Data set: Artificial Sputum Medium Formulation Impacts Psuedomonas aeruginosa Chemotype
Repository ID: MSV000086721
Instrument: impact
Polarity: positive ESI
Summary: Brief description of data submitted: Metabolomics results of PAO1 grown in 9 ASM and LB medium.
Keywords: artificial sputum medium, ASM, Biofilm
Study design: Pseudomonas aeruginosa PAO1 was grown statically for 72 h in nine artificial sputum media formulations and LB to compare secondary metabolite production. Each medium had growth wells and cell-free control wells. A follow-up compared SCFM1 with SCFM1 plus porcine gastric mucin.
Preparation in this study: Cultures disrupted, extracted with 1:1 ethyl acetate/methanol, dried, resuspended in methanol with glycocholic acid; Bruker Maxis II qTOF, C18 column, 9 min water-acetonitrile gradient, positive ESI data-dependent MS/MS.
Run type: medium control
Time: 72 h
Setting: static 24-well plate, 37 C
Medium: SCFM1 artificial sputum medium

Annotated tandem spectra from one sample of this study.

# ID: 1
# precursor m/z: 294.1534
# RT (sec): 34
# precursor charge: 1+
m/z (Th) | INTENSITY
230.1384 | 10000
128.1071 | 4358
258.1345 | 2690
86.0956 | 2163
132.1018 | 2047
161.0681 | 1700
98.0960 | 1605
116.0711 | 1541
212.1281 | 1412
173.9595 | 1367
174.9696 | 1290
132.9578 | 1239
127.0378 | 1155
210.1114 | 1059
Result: Ion C12H24NO7+, likely [M+H]+ of C12H23NO7; structure open. Estimated probability 0.99.
Peaks:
  86.0956: C5H12N+
  98.0960: C6H12N+
  116.0711: C5H10NO2+
  127.0378: C6H7O3+
  128.1071: C7H14NO+
  132.1018: C6H14NO2+
  210.1114: C11H16NO3+ (CH8O4 lost)
  212.1281: C11H18NO3+ (CH6O4 lost)
  230.1384: C11H20NO4+ (CH2O2 + H2O lost)
  258.1345: C12H20NO5+ (2 H2O lost)
Possible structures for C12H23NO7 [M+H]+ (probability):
  CC(C)CC(NC(C=O)C(O)C(O)C(O)CO)C(=O)O, p=0.10
  something else, p=0.90

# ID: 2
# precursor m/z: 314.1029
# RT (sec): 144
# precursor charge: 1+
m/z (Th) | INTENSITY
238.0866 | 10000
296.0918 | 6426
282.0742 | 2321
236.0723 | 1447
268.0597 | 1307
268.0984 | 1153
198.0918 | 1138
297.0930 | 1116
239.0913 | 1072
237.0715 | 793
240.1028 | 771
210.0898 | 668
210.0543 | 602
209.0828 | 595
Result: Best ion formula, uncertain: C17H16NO5+. Estimated probability 0.63.
Peaks:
  198.0918: C13H12NO+
  210.0543: C13H8NO2+
  210.0898: C14H12NO+
  238.0866: C15H12NO2+ (C2H4O3 lost)
  240.1028: C15H14NO2+ (C2H2O3 lost)
  268.0597: C15H10NO4+ (C2H6O lost)
  268.0984: C16H14NO3+ (CH2O2 lost)
  282.0742: C16H12NO4+ (CH4O lost)
  296.0918: C17H14NO4+ (H2O lost)

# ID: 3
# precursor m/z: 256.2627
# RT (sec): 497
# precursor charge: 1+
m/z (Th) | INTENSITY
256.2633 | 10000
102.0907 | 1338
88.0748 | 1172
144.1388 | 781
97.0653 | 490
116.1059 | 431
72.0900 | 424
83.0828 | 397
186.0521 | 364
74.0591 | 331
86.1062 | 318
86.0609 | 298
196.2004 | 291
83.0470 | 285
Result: Ion C16H34NO+, likely [M+H]+ of C16H33NO; structure open. Class: Fatty Acyls. Estimated probability 0.90.
Peaks:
  74.0591: C3H8NO+
  86.0609: C4H8NO+
  88.0748: C4H10NO+
  97.0653: C6H9O+
  102.0907: C5H12NO+
  116.1059: C6H14NO+
  144.1388: C8H18NO+
  256.2633: C16H34NO+ (precursor)

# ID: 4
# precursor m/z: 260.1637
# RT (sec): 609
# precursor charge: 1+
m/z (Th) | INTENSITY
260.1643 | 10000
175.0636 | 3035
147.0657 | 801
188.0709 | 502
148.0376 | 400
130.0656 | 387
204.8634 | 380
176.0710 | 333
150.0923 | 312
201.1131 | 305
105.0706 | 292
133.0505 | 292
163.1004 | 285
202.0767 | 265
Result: Level 3: C16H21NO2 | [M+H]+ | 2-heptyl-3-hydroxy-4(1H)-Quinolone or isomer | CCCCCCCc1[nH]c2ccccc2c(=O)c1O.
Peaks:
  130.0656: C9H8N+
  176.0710: C10H10NO2+ (C6H12 lost)
  188.0709: C11H10NO2+ (C5H12 lost)
  260.1643: C16H22NO2+ (precursor)
